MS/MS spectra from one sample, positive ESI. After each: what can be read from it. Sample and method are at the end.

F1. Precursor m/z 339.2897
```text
81.070 Th / 202 [C6H9+]
83.086 Th / 177 [C6H11+]
95.086 Th / 608 [C7H11+]
97.101 Th / 276 [C7H13+]
107.085 Th / 272 [C8H11+]
109.101 Th / 999 [C8H13+]
111.081 Th / 160 [C7H11O+]
111.117 Th / 122 [C8H15+]
119.086 Th / 106 [C9H11+]
121.101 Th / 273 [C9H13+]
123.117 Th / 534 [C9H15+]
127.112 Th / 96 [C8H15O+]
133.101 Th / 110 [C10H13+]
135.117 Th / 169 [C10H15+]
137.096 Th / 308 [C9H13O+]
137.133 Th / 201 [C10H17+]
139.112 Th / 168 [C9H15O+]
149.133 Th / 444 [C11H17+]
151.112 Th / 132 [C10H15O+]
151.148 Th / 379 [C11H19+]
163.148 Th / 190 [C12H19+]
179.143 Th / 140 [C12H19O+]
189.164 Th / 111
191.180 Th / 139
193.159 Th / 104 [C13H21O+]
275.274 Th / 117
303.270 Th / 213
321.279 Th / 857 [C21H37O2+ (H2O lost)]
```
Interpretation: Level 3: related to FA 18:2, with +C3H6O (+58.0419 Da). (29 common, 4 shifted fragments) That gives C21H38O3 ([M+H]+). The formula is firmer than the structure. Eluted at 10.7 min.

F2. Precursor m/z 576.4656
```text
83.086 Th / 41 [C6H11+]
85.101 Th / 121 [C6H13+]
97.101 Th / 91 [C7H13+]
105.001 Th / 999 [C3H5O2S+]
111.117 Th / 88 [C8H15+]
123.011 Th / 57 [C3H7O3S+]
273.188 Th / 65 [C15H29O2S+]
291.199 Th / 50 [C15H31O3S+]
345.209 Th / 117
531.409 Th / 90 [C30H59O5S+ (C2H7N lost)]
```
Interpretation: Likely formula C32H62O5S ([M+NH4]+, ion C32H66NO5S+). Class: Carboxylic acids and derivatives. Eluted at 10.9 min.

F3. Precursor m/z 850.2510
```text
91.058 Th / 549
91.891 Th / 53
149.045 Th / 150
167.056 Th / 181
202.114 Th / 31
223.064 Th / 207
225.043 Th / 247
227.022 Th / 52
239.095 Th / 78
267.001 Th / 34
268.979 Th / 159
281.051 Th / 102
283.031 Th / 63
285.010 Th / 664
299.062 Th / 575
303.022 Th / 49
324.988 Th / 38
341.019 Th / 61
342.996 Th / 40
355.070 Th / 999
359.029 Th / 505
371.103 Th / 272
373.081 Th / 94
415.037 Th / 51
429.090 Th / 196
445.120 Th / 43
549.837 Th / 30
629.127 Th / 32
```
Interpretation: No annotation. Eluted at 11.5 min.

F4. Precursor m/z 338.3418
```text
79.054 Th / 48 [C6H7+]
81.070 Th / 333 [C6H9+]
83.086 Th / 418 [C6H11+]
85.101 Th / 134 [C6H13+]
86.060 Th / 74 [C4H8NO+]
93.070 Th / 162 [C7H9+]
95.086 Th / 319 [C7H11+]
97.065 Th / 138 [C6H9O+]
97.101 Th / 489 [C7H13+]
100.076 Th / 157 [C5H10NO+]
107.086 Th / 117 [C8H11+]
109.101 Th / 226 [C8H13+]
111.081 Th / 123 [C7H11O+]
111.117 Th / 210 [C8H15+]
114.091 Th / 175 [C6H12NO+]
121.101 Th / 219 [C9H13+]
123.117 Th / 134 [C9H15+]
125.096 Th / 87 [C8H13O+]
125.133 Th / 61 [C9H17+]
128.107 Th / 76 [C7H14NO+]
135.117 Th / 204 [C10H15+]
139.112 Th / 70 [C9H15O+]
149.132 Th / 143 [C11H17+]
163.148 Th / 109 [C12H19+]
240.232 Th / 61 [C15H30NO+ (C7H14 lost)]
303.305 Th / 335 [C22H39+ (H2O + NH3 lost)]
321.315 Th / 397 [C22H41O+ (NH3 lost)]
338.342 Th / 999 [C22H44NO+ (precursor)]
```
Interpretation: Likely formula C22H43NO ([M+H]+, ion C22H44NO+). Class: Fatty Acyls. Eluted at 12.2 min.

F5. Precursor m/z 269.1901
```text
78.094 Th / 28
81.070 Th / 70 [C6H9+]
93.070 Th / 41 [C7H9+]
95.086 Th / 121 [C7H11+]
105.070 Th / 40 [C8H9+]
107.086 Th / 47 [C8H11+]
119.086 Th / 36 [C9H11+]
121.101 Th / 44 [C9H13+]
133.101 Th / 39 [C10H13+]
139.003 Th / 66
145.101 Th / 38 [C11H13+]
155.021 Th / 36
157.014 Th / 67
171.081 Th / 350 [C12H11O+ (C7H14 lost)]
171.117 Th / 41 [C13H15+ (C6H10O lost)]
172.121 Th / 35
173.219 Th / 34
209.134 Th / 52
211.150 Th / 43
213.128 Th / 693 [C15H17O+ (C4H8 lost)]
223.144 Th / 31
226.136 Th / 41
227.143 Th / 408 [C16H19O+ (C3H6 lost)]
251.143 Th / 70
269.190 Th / 999 [C19H25O+ (precursor)]
```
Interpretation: The ion is C19H25O+. Eluted at 10.7 min.

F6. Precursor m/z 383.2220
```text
79.055 Th / 43 [C6H7+]
91.054 Th / 59 [C7H7+]
93.034 Th / 85 [C6H5O+]
93.070 Th / 206 [C7H9+]
95.049 Th / 439 [C6H7O+]
105.070 Th / 104 [C8H9+]
107.049 Th / 41 [C7H7O+]
107.086 Th / 51 [C8H11+]
109.065 Th / 53 [C7H9O+]
119.086 Th / 57 [C9H11+]
121.065 Th / 95 [C8H9O+]
121.101 Th / 341 [C9H13+]
123.081 Th / 63 [C8H11O+]
131.085 Th / 66 [C10H11+]
145.101 Th / 201 [C11H13+]
149.060 Th / 50 [C9H9O2+]
149.096 Th / 999 [C10H13O+]
157.101 Th / 95 [C12H13+]
159.081 Th / 152 [C11H11O+]
173.096 Th / 235 [C12H13O+]
176.107 Th / 76
194.118 Th / 237
201.091 Th / 77 [C13H13O2+]
212.128 Th / 118
215.143 Th / 59 [C15H19O+]
231.139 Th / 158 [C15H19O2+]
255.175 Th / 81 [C18H23O+]
323.200 Th / 97 [C22H27O2+ (C2H4O2 lost)]
```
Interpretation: The ion is C24H31O4+. Eluted at 10.8 min.

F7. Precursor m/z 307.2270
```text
79.055 Th / 555 [C6H7+]
81.070 Th / 336 [C6H9+]
83.049 Th / 147 [C5H7O+]
83.086 Th / 168 [C6H11+]
85.029 Th / 651
91.054 Th / 263 [C7H7+]
93.070 Th / 518 [C7H9+]
95.086 Th / 242 [C7H11+]
97.101 Th / 393 [C7H13+]
105.070 Th / 402 [C8H9+]
107.086 Th / 836 [C8H11+]
109.101 Th / 275 [C8H13+]
119.086 Th / 328 [C9H11+]
121.101 Th / 298 [C9H13+]
125.060 Th / 195
125.096 Th / 468 [C8H13O+]
131.086 Th / 205 [C10H11+]
133.101 Th / 448 [C10H13+]
135.081 Th / 199 [C9H11O+]
145.102 Th / 242 [C11H13+]
147.117 Th / 349 [C11H15+]
149.096 Th / 530 [C10H13O+]
151.076 Th / 136
159.117 Th / 186 [C12H15+]
203.128 Th / 258
219.175 Th / 208
257.190 Th / 154 [C18H25O+ (CH6O2 lost)]
275.201 Th / 999 [C18H27O2+ (CH4O lost)]
```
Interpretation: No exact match. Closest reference: FA 18:4;O ([M+H]+ 293.2111), shifted by +14.0157 (+CH2). (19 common, 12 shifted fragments) Ion C19H31O3+, neutral C19H30O3. The formula is firmer than the structure. Eluted at 10.7 min.

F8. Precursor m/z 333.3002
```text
83.085 Th / 41 [C6H11+]
85.101 Th / 445 [C6H13+]
89.060 Th / 999
93.070 Th / 49 [C7H9+]
97.065 Th / 49 [C6H9O+]
97.102 Th / 47 [C7H13+]
104.968 Th / 502
109.101 Th / 85 [C8H13+]
119.085 Th / 72 [C9H11+]
122.979 Th / 334
128.025 Th / 58
129.070 Th / 74
133.086 Th / 216
151.097 Th / 470 [C6H15O4+]
151.109 Th / 69
221.121 Th / 61
301.214 Th / 58
```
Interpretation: Likely formula C19H40O4 ([M+H]+, ion C19H41O4+). Class: Organooxygen compounds. Eluted at 10.8 min.
Ranked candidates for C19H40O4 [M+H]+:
- 2-[2-(2-tridecoxyethoxy)ethoxy]ethanol, CCCCCCCCCCCCCOCCOCCOCCO 0.46
- none of these 0.54

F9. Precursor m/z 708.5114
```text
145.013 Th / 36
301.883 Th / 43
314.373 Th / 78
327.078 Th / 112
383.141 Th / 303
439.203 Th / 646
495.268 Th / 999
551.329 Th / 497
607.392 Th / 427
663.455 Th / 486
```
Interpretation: Unassigned. Eluted at 12.2 min.

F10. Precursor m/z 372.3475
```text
175.016 Th / 69
229.063 Th / 60
311.295 Th / 999 [C20H39O2+ (C2H7NO lost)]
355.204 Th / 186
372.347 Th / 106 [C22H46NO3+ (precursor)]
```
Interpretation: The ion is C22H46NO3+. Eluted at 10.7 min.

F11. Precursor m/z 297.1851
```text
93.070 Th / 35
95.049 Th / 34
105.070 Th / 52 [C8H9+]
109.065 Th / 45 [C7H9O+]
119.086 Th / 41 [C9H11+]
121.065 Th / 43 [C8H9O+]
121.101 Th / 183 [C9H13+]
123.081 Th / 34
149.096 Th / 999 [C10H13O+]
173.095 Th / 44
175.075 Th / 53 [C11H11O2+]
215.144 Th / 530 [C15H19O+ (C5H6O lost)]
297.185 Th / 95 [C20H25O2+ (precursor)]
```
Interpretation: The ion is C20H25O2+. Eluted at 10.9 min.

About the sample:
Source given for the study: Ocean Environmental Samples
Instrument: Q Exactive
Run details: method: Q Exactive
Study: 220420 EcoHABMBARI0421 EnvMetabOrbi
